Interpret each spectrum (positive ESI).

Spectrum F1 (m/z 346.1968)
strong [over 40%]:
201.1226 [C9H17N2O3+] 129.1027 86.0972 [C5H12N+]
medium [10 to 40%]:
187.1084 [C8H15N2O3+] 183.1472 143.1180 [C7H15N2O+] 141.1020 [C7H13N2O+] 132.1014 [C6H14NO2+] 130.0858 [C6H12NO2+] 130.0499 [C5H8NO3+] 120.0803 110.0719 [C5H8N3+] 84.0818 [C5H10N+] 84.0451 [C4H6NO+]
Assignment: Ion C15H28N3O6+, likely [M+H]+ of C15H27N3O6; structure open. (p = 0.97). Elutes at 221 s.
Structure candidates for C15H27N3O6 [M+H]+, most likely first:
  Leu-Asp-Val, CC(C)CC(N)C(=O)NC(CC(=O)O)C(=O)NC(C(=O)O)C(C)C, p=0.06
  Asp-Ile-Val, CCC(C)C(NC(=O)C(N)CC(=O)O)C(=O)NC(C(=O)O)C(C)C, p=0.04
  Val-Asp-Ile, CCC(C)C(NC(=O)C(CC(=O)O)NC(=O)C(N)C(C)C)C(=O)O, p=0.04
  something else, p=0.86

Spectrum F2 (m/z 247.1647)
strong [over 40%]:
146.1172 [C7H16NO2+] 86.0973 [C5H12N+]
medium [10 to 40%]:
187.1459 129.1022 120.0807 84.0820
weak [up to 10%]:
169.1326 156.1000 156.0781 142.1218 130.0651 [C9H8N+] 110.0707 87.1015 84.0434
Assignment: Ion C11H23N2O4+, likely [M+H]+ of C11H22N2O4; structure open. Class: Carboxylic acids and derivatives. (p = 0.96). Elutes at 220 s.

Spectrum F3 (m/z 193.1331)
strong [over 40%]:
164.1068 [C10H14NO+ loss of CH3N]
medium [10 to 40%]:
193.1331 [precursor] 176.1067 [C11H14NO+ loss of NH3] 165.1090 150.0914 [C9H12NO+ loss of C2H5N] 136.1119 [C9H14N+ loss of C2H3NO]
weak [up to 10%]:
151.1233 151.0947 148.1116 [C10H14N+ loss of CH3NO] 148.0753 134.0969 122.0604 120.0820 108.0815 [C7H10N+ loss of C4H7NO]
Assignment: Ion C11H17N2O+, likely [M+H]+ of C11H16N2O; structure open. (p = 0.93). Elutes at 248 s.

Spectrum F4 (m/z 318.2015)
strong [over 40%]:
173.1281 [C8H17N2O2+]
medium [10 to 40%]:
171.1488 [C9H19N2O+] 129.1033 128.1071 [C7H14NO+] 86.0973 [C5H12N+]
weak [up to 10%]:
188.0697 174.1308 159.1130 [C7H15N2O2+] 130.0860 [C6H12NO2+] 120.0810 116.0704 [C5H10NO2+] 110.0712 [C5H8N3+] 84.0819 [C5H10N+] 84.0454 [C4H6NO+]
Assignment: Ion C14H28N3O5+, likely [M+H]+ of C14H27N3O5; structure open. (p = 0.96). Elutes at 208 s.
Structure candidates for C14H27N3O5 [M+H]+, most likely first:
  Ser-Ile-Val, CCC(C)C(NC(=O)C(N)CO)C(=O)NC(C(=O)O)C(C)C, p=0.07
  Ser-Leu-Val, CC(C)CC(NC(=O)C(N)CO)C(=O)NC(C(=O)O)C(C)C, p=0.05
  Leu-Ser-Val, CC(C)CC(N)C(=O)NC(CO)C(=O)NC(C(=O)O)C(C)C, p=0.03
  something else, p=0.85

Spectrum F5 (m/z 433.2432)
strong [over 40%]:
120.0809
medium [10 to 40%]:
263.1394 [C14H19N2O3+] 216.1231 [C10H18NO4+] 205.0973 [C11H13N2O2+] 201.1231 [C9H17N2O3+] 188.0699 177.1022 [C10H13N2O+] 162.0218 159.0908 143.1178 [C7H15N2O+] 121.0836 116.0708 [C5H10NO2+] 86.0971 [C5H12N+]
weak [up to 10%]:
229.1533
Assignment: Ion C22H33N4O5+, likely [M+H]+ of C22H32N4O5; structure open. (p = 0.97). Elutes at 254 s.
Structure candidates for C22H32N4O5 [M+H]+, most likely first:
  CC(C)CC(NC(=O)CN)C(=O)NC(Cc1ccccc1)C(=O)N1CCCC1C(=O)O (in silico), p=0.11
  CCC(C)C(NC(=O)CN)C(=O)NC(Cc1ccccc1)C(=O)N1CCCC1C(=O)O (in silico), p=0.05
  something else, p=0.84

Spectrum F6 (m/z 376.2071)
strong [over 40%]:
215.1389 [C10H19N2O3+] 197.1281 [C10H17N2O2+] 136.0758 [C8H10NO+] 134.0815 [C5H12NO3+] 86.0975 [C5H12N+]
medium [10 to 40%]:
235.1424 170.1176 [C9H16NO2+] 129.1027 129.0663 [C5H9N2O2+] 120.0810 116.0703 [C5H10NO2+] 102.0553 [C4H8NO2+] 84.0820 84.0458
Assignment: Ion C16H30N3O7+, likely [M+H]+ of C16H29N3O7; structure open. (p = 0.97). Elutes at 202 s.
Structure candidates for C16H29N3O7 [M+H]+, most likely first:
  CCC(C)C(NC(=O)C(N)CCC(=O)O)C(=O)NC(C(=O)OC)C(C)O (in silico), p=0.12
  something else, p=0.88

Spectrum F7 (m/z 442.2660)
strong [over 40%]:
229.1542 [C11H21N2O3+] 186.1233 [C8H16N3O2+]
medium [10 to 40%]:
230.1574 169.0969 [C8H13N2O2+] 141.1021 [C7H13N2O+] 127.0864 [C6H11N2O+]
weak [up to 10%]:
214.1181 [C9H16N3O3+] 200.1391 199.1791 187.1259 183.1490 [C10H19N2O+] 120.0811 116.0710 86.0970 [C5H12N+]
Assignment: Ion C20H36N5O6+, likely [M+H]+ of C20H35N5O6; structure open. (p = 0.98). Elutes at 227 s.
Structure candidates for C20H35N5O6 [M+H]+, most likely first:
  CCC(C)C(NC(=O)C1CCCN1C(=O)C(NC(=O)C(N)CC(N)=O)C(C)C)C(=O)O (in silico), p=0.12
  CC(C)CC(NC(=O)C1CCCN1C(=O)C(NC(=O)C(N)CC(N)=O)C(C)C)C(=O)O (in silico), p=0.06
  something else, p=0.82

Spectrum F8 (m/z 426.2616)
strong [over 40%]:
184.0731 [C5H15NO4P+]
medium [10 to 40%]:
125.0002 [C2H6O4P+] 104.1074 [C5H14NO+]
weak [up to 10%]:
426.2605 [precursor] 408.2495 258.1109 243.1948 [C14H27O3+] 185.0755 86.0974 [C5H12N+]
Assignment: Level 3: LPC 11:0 | C19H40NO7P | [M+H]+. The spectrum gives chain length, not branching or attachment site. Elutes at 322 s.

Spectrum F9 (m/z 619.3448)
strong [over 40%]:
619.3444 [precursor] 540.0069 445.2441 [C23H33N4O5+] 427.2340 332.1603 [C17H22N3O4+] 314.1505 [C17H20N3O3+] 298.1767 [C14H24N3O4+] 280.1653 [C14H22N3O3+] 245.1282 [C14H17N2O2+] 217.1336 [C13H17N2O+] 185.0916 [C8H13N2O3+] 120.0811
medium [10 to 40%]:
477.9904 417.2502
Assignment: Ion C30H47N6O8+, likely [M+H]+ of C30H46N6O8; structure open. Class: Polypeptides. (p = 0.99). Elutes at 251 s.
Structure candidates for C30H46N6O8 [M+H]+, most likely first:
  CC(C)CC(NC(=O)C(CO)NC(=O)C1CCCN1C(=O)C(N)Cc1ccccc1)C(=O)NC(C(=O)NCC(=O)O)C(C)C (in silico), p=0.09
  CCC(C)C(NC(=O)C(CO)NC(=O)C1CCCN1C(=O)C(N)Cc1ccccc1)C(=O)NC(C(=O)NCC(=O)O)C(C)C (in silico), p=0.08
  something else, p=0.83

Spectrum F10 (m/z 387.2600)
strong [over 40%]:
171.1126 [C8H15N2O2+] 143.1178 [C7H15N2O+]
medium [10 to 40%]:
217.1540 [C10H21N2O3+] 173.1281 [C8H17N2O2+] 171.1491 [C9H19N2O+] 86.0969 [C5H12N+]
weak [up to 10%]:
201.1229 [C9H17N2O3+] 172.1150 144.1213 136.0761 129.1018 120.0810 118.0871 [C5H12NO2+] 110.0712 [C5H8N3+]
Assignment: Ion C18H35N4O5+, likely [M+H]+ of C18H34N4O5; structure open. (p = 0.95). Elutes at 218 s.
Structure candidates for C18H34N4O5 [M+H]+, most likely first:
  CC(N)C(=O)NC(C(=O)NC(C(=O)NC(C(=O)O)C(C)C)C(C)C)C(C)C (in silico), p=0.04
  CCC(C)C(NC(=O)CN)C(=O)NC(C(=O)NC(C(=O)O)C(C)C)C(C)C (in silico), p=0.03
  CC(C)CC(NC(=O)CN)C(=O)NC(C(=O)NC(C(=O)O)C(C)C)C(C)C (in silico), p=0.03
  something else, p=0.90

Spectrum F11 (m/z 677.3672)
strong [over 40%]:
302.1494 [C16H20N3O3+]
medium [10 to 40%]:
465.2142 [C25H29N4O5+] 303.1526 213.1596 [C11H21N2O2+] 185.1643 [C10H21N2O+] 136.0758 [C8H10NO+]
weak [up to 10%]:
466.2176 295.1294 270.1810 [C13H24N3O3+] 233.1275 205.0965 188.0704 [C11H10NO2+] 120.0814 86.0972 [C5H12N+]
Assignment: Ion C36H49N6O7+, likely [M+H]+ of C36H48N6O7; structure open. (p = 0.94). Elutes at 265 s.
Structure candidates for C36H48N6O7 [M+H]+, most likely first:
  CCC(C)C(N)C(=O)NC(C(=O)NC(Cc1ccc(O)cc1)C(=O)N1CCCC1C(=O)NC(Cc1c[nH]c2ccccc12)C(=O)O)C(C)C, p=0.20
  CCC(C)C(NC(=O)C(N)C(C)C)C(=O)NC(Cc1ccc(O)cc1)C(=O)N1CCCC1C(=O)NC(Cc1c[nH]c2ccccc12)C(=O)O (in silico), p=0.13
  something else, p=0.67

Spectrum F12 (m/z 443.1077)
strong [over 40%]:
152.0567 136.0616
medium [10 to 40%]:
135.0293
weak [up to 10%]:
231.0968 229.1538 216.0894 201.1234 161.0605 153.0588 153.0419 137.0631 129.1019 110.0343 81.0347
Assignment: No confident match or formula. Elutes at 183 s.

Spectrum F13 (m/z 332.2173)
strong [over 40%]:
173.1280 [C8H17N2O2+] 120.0807 86.0972 [C5H12N+]
medium [10 to 40%]:
201.1224 188.0706 187.1441 [C9H19N2O2+] 175.1180 157.1331 [C8H17N2O+] 136.0759 [C8H10NO+] 129.1022 128.1072 [C7H14NO+] 121.0838 110.0715 [C5H8N3+] 101.0713 [C4H9N2O+]
Assignment: Ion C15H30N3O5+, likely [M+H]+ of C15H29N3O5; structure open. Class: Carboxylic acids and derivatives. (p = 0.92). Elutes at 214 s.
Structure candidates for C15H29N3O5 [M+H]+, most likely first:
  Ser-Leu-Leu, CC(C)CC(NC(=O)C(CC(C)C)NC(=O)C(N)CO)C(=O)O, p=0.08
  Ser-Leu-Ile, CCC(C)C(NC(=O)C(CC(C)C)NC(=O)C(N)CO)C(=O)O, p=0.05
  Ser-Ile-Ile, CCC(C)C(NC(=O)C(NC(=O)C(N)CO)C(C)CC)C(=O)O, p=0.05
  Ser-Ile-Leu, CCC(C)C(NC(=O)C(N)CO)C(=O)NC(CC(C)C)C(=O)O, p=0.04
  something else, p=0.78

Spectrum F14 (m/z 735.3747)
strong [over 40%]:
509.2065 [C23H33N4O7S+] 213.0865 [C9H13N2O4+]
medium [10 to 40%]:
510.2094 360.1556 297.1265 [C14H21N2O3S+] 263.1030 [C13H15N2O4+] 199.1799 [C11H23N2O+] 185.0918 [C8H13N2O3+] 120.0810
weak [up to 10%]:
361.1585 332.1607 235.1068 214.0906 86.0971 [C5H12N+]
Assignment: Ion C35H55N6O9S+, likely [M+H]+ of C35H54N6O9S; structure open. (p = 0.99). Elutes at 268 s.
Structure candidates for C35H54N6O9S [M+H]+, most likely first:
  CCC(C)C(NC(=O)C(N)CC(C)C)C(=O)N1CCCC1C(=O)NC(CC(=O)O)C(=O)NC(Cc1ccccc1)C(=O)NC(CCSC)C(=O)O (in silico), p=0.07
  CCC(C)C(N)C(=O)NC(C(=O)N1CCCC1C(=O)NC(CC(=O)O)C(=O)NC(Cc1ccccc1)C(=O)NC(CCSC)C(=O)O)C(C)CC (in silico), p=0.05
  something else, p=0.88

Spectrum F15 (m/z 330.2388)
strong [over 40%]:
173.1283 [C8H17N2O2+] 86.0971 [C5H12N+]
medium [10 to 40%]:
171.1492 [C9H19N2O+] 128.1066 [C7H14NO+] 120.0803
weak [up to 10%]:
231.1724 199.1435 [C10H19N2O2+] 185.1647 [C10H21N2O+] 136.0759 [C8H10NO+] 132.1024 [C6H14NO2+] 129.1017 116.0707 110.0711 [C5H8N3+] 84.0810 [C5H10N+]
Assignment: Ion C16H32N3O4+, likely [M+H]+ of C16H31N3O4; structure open. (p = 0.96). Elutes at 230 s.

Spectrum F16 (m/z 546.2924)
strong [over 40%]:
316.1288 [C16H18N3O4+] 270.1230 [C15H16N3O2+] 213.1593 [C11H21N2O2+] 205.0973 [C11H13N2O2+] 188.0706 [C11H10NO2+] 185.1644 [C10H21N2O+]
medium [10 to 40%]:
317.1325 229.1182 [C10H17N2O4+] 201.1225 187.1065 159.0913 [C10H11N2+] 130.0650 [C9H8N+] 120.0805 86.0973 [C5H12N+]
Assignment: Ion C27H40N5O7+, likely [M+H]+ of C27H39N5O7; structure open. (p = 1.00). Elutes at 251 s.
Structure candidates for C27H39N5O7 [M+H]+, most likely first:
  CC(C)CC(N)C(=O)NC(C(=O)NC(CCC(=O)O)C(=O)NC(Cc1c[nH]c2ccccc12)C(=O)O)C(C)C (in silico), p=0.07
  CCC(C)C(N)C(=O)NC(C(=O)NC(CCC(=O)O)C(=O)NC(Cc1c[nH]c2ccccc12)C(=O)O)C(C)C (in silico), p=0.06
  something else, p=0.87

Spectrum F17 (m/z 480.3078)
strong [over 40%]:
184.0730 [C5H15NO4P+]
medium [10 to 40%]:
104.1071 [C5H14NO+] 86.0981
weak [up to 10%]:
480.3091 [precursor] 462.2945 435.2497 297.2427 258.1100 196.0729 185.0763 166.0631 135.1163 124.9999 [C2H6O4P+] 109.1002
Assignment: lysophosphatidylcholine; LPC 15:1; C23H46NO7P; [M+H]+. The chain is known only by its carbons and double bonds. Elutes at 366 s.

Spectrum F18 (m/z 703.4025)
strong [over 40%]:
328.1867 [C15H26N3O5+] 263.1389 [C14H19N2O3+] 229.1179 [C10H17N2O4+]
medium [10 to 40%]:
441.2712 [C21H37N4O6+] 329.1882 230.1210 201.1238 [C9H17N2O3+]
weak [up to 10%]:
376.2257 300.1933 283.1653 [C14H23N2O4+] 264.1414 202.1279 185.1654 [C10H21N2O+] 86.0976
Assignment: Ion C35H55N6O9+, likely [M+H]+ of C35H54N6O9; structure open. (p = 0.99). Elutes at 281 s.

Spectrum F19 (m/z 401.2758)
strong [over 40%]:
143.1179 [C7H15N2O+]
medium [10 to 40%]:
231.1698 [C11H23N2O3+] 171.1126 [C8H15N2O2+] 86.0973 [C5H12N+]
weak [up to 10%]:
270.1814 185.1649 173.1277 172.1153 157.0971 144.1214 132.1020 [C6H14NO2+] 129.1025 120.0804 75.0560
Assignment: Ion C19H37N4O5+, likely [M+H]+ of C19H36N4O5; structure open. (p = 0.98). Elutes at 248 s.

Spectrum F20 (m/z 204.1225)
strong [over 40%]:
86.0975 [C5H12N+]
medium [10 to 40%]:
158.1171 [C8H16NO2+ loss of CH2O2]
weak [up to 10%]:
163.1234 132.1041 118.0645 [C8H8N+ loss of CH10O4]
Assignment: Composition C9H18NO4+; not identified further. Class: Carboxylic acids and derivatives. (p = 0.98). Elutes at 243 s.

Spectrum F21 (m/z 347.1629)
strong [over 40%]:
301.1577 [C14H25N2O3S+ loss of CH2O2] 172.0792 [C8H14NOS+] 142.0683 [C7H12NS+]
medium [10 to 40%]:
302.1595 255.1526 [C13H23N2OS+ loss of C2H4O4] 188.0736 [C8H14NO2S+] 100.0209 [C4H6NS+] 86.0969 [C5H12N+] 84.0816 [C5H10N+]
weak [up to 10%]:
184.0754 [C12H10NO+] 170.0619 130.0856 [C6H12NO2+] 120.0829 116.0167 [C4H6NOS+]
Assignment: Ion C15H27N2O5S+, likely [M+H]+ of C15H26N2O5S; structure open. Class: Carboxylic acids and derivatives. (p = 0.96). Elutes at 309 s.

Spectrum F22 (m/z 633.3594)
strong [over 40%]:
633.3599 [precursor] 445.2442 [C23H33N4O5+] 417.2497 332.1599 314.1494 [C17H20N3O3+] 298.1758 [C14H24N3O4+] 245.1282 [C14H17N2O2+] 217.1335 [C13H17N2O+] 185.0917 [C8H13N2O3+] 120.0809
medium [10 to 40%]:
544.3133 [C28H42N5O6+ loss of C3H7NO2] 427.2332 397.2446 [C19H33N4O5+] 280.1656 [C14H22N3O3+]
Assignment: Ion C31H49N6O8+, likely [M+H]+ of C31H48N6O8; structure open. Class: Polypeptides. (p = 0.99). Elutes at 260 s.

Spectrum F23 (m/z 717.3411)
strong [over 40%]:
258.1081 [C10H16N3O5+]
medium [10 to 40%]:
717.3428 [precursor] 628.2953 [C26H42N7O11+ loss of C3H7NO2] 499.2507 428.2142 386.1667 371.1912 [C15H31O10+] 357.1768 343.1976 259.1107 201.1230 [C9H17N2O3+] 201.0865 [C8H13N2O4+] 143.0819 [C6H11N2O2+] 129.0655 [C5H9N2O2+]
Assignment: Ion C29H49N8O13+, likely [M+H]+ of C29H48N8O13; structure open. Class: Polypeptides. (p = 0.92). Elutes at 204 s.

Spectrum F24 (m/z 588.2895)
strong [over 40%]:
529.2170 [C23H39NaO10P+ loss of C3H9N] 405.2248
medium [10 to 40%]:
588.2911 [precursor] 530.2224 184.0732 104.1075 [C5H14NO+]
weak [up to 10%]:
531.2222 407.2320 406.2301 349.1992 277.1789 176.9953 146.9803 86.0957 [C5H12N+]
Assignment: Ion C26H48NNaO10P+, likely [M+Na]+ of C26H48NO10P; structure open. (p = 0.91). Elutes at 316 s.
Structure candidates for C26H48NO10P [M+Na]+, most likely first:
  CCCCCC(O)C=CC1C(O)CC(O)C1CC=CCC(=O)OC(CO)COP(=O)([O-])OCC[N+](C)(C)C (in silico), p=0.19
  something else, p=0.81

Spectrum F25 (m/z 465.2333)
strong [over 40%]:
120.0810 86.0972 [C5H12N+]
medium [10 to 40%]:
302.1490 233.1648 [C14H21N2O+] 201.1224 188.0700 [C11H10NO2+] 173.1276 166.0861 [C9H12NO2+] 159.0904 157.1335 [C8H17N2O+] 143.1170 136.0756 [C8H10NO+] 129.1018 110.0713 [C5H8N3+]
Assignment: Ion C22H33N4O7+, likely [M+H]+ of C22H32N4O7; structure open. (p = 0.96). Elutes at 247 s.
Structure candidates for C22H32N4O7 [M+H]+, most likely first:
  CC(C)CC(NC(=O)C(C)N)C(=O)NC(CC(=O)O)C(=O)NC(Cc1ccccc1)C(=O)O (in silico), p=0.13
  CCC(C)C(NC(=O)C(C)N)C(=O)NC(CC(=O)O)C(=O)NC(Cc1ccccc1)C(=O)O (in silico), p=0.03
  something else, p=0.84

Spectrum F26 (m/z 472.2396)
strong [over 40%]:
155.0807 [C5H9N5O+•]
medium [10 to 40%]:
472.2400 [precursor] 339.2048 268.1640 229.1175 [C8H15N5O3+•] 205.0812 201.1219 183.1125 [C9H15N2O2+] 171.1131 [C8H15N2O2+] 143.1165 129.1013 127.0860 [C6H11N2O+] 86.0972 [C5H12N+]
weak [up to 10%]:
311.2042
Assignment: Ion C20H34N5O8+, likely [M+H]+ of C20H33N5O8; structure open. Class: Polypeptides. (p = 0.92). Elutes at 182 s.

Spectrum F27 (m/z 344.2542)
strong [over 40%]:
86.0973 [C5H12N+]
medium [10 to 40%]:
199.1809 [C11H23N2O+] 185.1643 [C10H21N2O+] 129.1014 120.0798 110.0703
weak [up to 10%]:
245.1852 231.1686 229.1550 [C11H21N2O3+] 183.1493 [C10H19N2O+] 136.0751 [C8H10NO+] 132.1029 [C6H14NO2+] 130.0651 [C9H8N+] 84.0815 [C5H10N+]
Assignment: Ion C17H34N3O4+, likely [M+H]+ of C17H33N3O4; structure open. Class: Polypeptides. (p = 0.95). Elutes at 240 s.

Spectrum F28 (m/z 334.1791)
strong [over 40%]:
188.0700 157.1331 [C8H17N2O+] 86.0974 [C5H12N+]
medium [10 to 40%]:
187.1430 173.1281 [C8H17N2O2+] 159.0917 [C10H11N2+] 146.0600 [C9H8NO+] 130.0652 [C9H8N+] 128.1074 [C7H14NO+] 120.0803
weak [up to 10%]:
255.1450 150.0576 [C5H12NO2S+] 133.0316 [C5H9O2S+] 129.1018
Assignment: Ion C14H28N3O4S+, likely [M+H]+ of C14H27N3O4S; structure open. (p = 0.95). Elutes at 212 s.

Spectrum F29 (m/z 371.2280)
strong [over 40%]:
129.1020 116.0708 [C5H10NO2+]
medium [10 to 40%]:
215.1384 [C10H19N2O3+] 157.0970 [C7H13N2O2+]
weak [up to 10%]:
211.1419 201.1250 158.0986 156.0754 136.0757 [C8H10NO+] 130.1050 120.0806 110.0729 86.0975 [C5H12N+] 84.0818
Assignment: Ion C17H31N4O5+, likely [M+H]+ of C17H30N4O5; structure open. (p = 0.98). Elutes at 218 s.
Structure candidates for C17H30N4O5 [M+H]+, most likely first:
  CC(C)C(NC(=O)CN)C(=O)NC(C(=O)N1CCCC1C(=O)O)C(C)C (in silico), p=0.18
  something else, p=0.82

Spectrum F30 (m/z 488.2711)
strong [over 40%]:
243.1339 [C11H19N2O4+] 242.1499 [C11H20N3O3+] 201.1233 [C9H17N2O3+]
medium [10 to 40%]:
229.1181 [C10H17N2O4+] 200.1388 [C9H18N3O2+] 197.1277 [C8H15N5O+•] 183.1127 [C9H15N2O2+] 156.1022 [C8H14NO2+] 155.1182 [C8H15N2O+] 132.1017 [C6H14NO2+] 120.0812 101.0711 [C4H9N2O+] 86.0972 [C5H12N+] 84.0456
Assignment: Ion C21H38N5O8+, likely [M+H]+ of C21H37N5O8; structure open. (p = 0.91). Elutes at 240 s.

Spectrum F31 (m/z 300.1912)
strong [over 40%]:
157.1328 [C8H17N2O+] 116.0707 [C5H10NO2+] 86.0970 [C5H12N+]
medium [10 to 40%]:
147.1129 [C6H15N2O2+] 130.0870 [C6H12NO2+] 129.1022 120.0812 110.0709 [C5H8N3+] 84.0817 [C5H10N+]
weak [up to 10%]:
229.1532 201.1224 156.0764 [C6H10N3O2+] 143.1171 [C7H15N2O+] 136.0758 [C8H10NO+]
Assignment: Ion C14H26N3O4+, likely [M+H]+ of C14H25N3O4; structure open. (p = 0.95). Elutes at 207 s.

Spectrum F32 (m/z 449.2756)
strong [over 40%]:
143.1175 [C7H15N2O+] 120.0808 86.0969 [C5H12N+]
medium [10 to 40%]:
263.1390 [C14H19N2O3+] 177.1024 [C10H13N2O+] 171.1117 170.0598 [C11H8NO+] 159.0909 [C10H11N2+] 129.1013 121.0839 110.0722 [C5H8N3+]
weak [up to 10%]:
201.1250 136.0758 [C8H10NO+] 130.0638
Assignment: Ion C23H37N4O5+, likely [M+H]+ of C23H36N4O5; structure open. Class: Polypeptides. (p = 0.93). Elutes at 267 s.

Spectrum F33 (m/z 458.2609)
strong [over 40%]:
203.1013 157.1332 [C8H17N2O+]
medium [10 to 40%]:
274.1409 [C11H20N3O5+] 204.1055 185.1278 [C9H17N2O2+] 169.0955 [C6H11N5O+•] 152.0561 129.1028 116.0704 [C5H10NO2+] 86.0977
weak [up to 10%]:
229.1539 173.1271 141.1032 [C7H13N2O+] 136.0620 [C5H6N5+]
Assignment: Ion C20H36N5O7+, likely [M+H]+ of C20H35N5O7; structure open. Class: Polypeptides. (p = 0.93). Elutes at 182 s.
Structure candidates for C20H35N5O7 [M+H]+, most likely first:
  CC(C)CC(NC(=O)C(C)N)C(=O)NC(C)C(=O)N1CCCC1C(=O)NC(CO)C(=O)O (in silico), p=0.12
  CCC(C)C(NC(=O)C(C)N)C(=O)NC(C)C(=O)N1CCCC1C(=O)NC(CO)C(=O)O (in silico), p=0.04
  something else, p=0.84

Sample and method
Sample origin: Kyphosus cinerascens
MS platform: maXis
Preparation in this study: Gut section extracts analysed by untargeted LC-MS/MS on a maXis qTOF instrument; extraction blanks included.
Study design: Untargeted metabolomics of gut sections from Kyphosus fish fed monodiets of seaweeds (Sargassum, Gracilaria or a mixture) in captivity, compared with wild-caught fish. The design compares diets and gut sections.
Treatment: wild diet
Material: pyloric caeca
Setting: wild-caught
Project: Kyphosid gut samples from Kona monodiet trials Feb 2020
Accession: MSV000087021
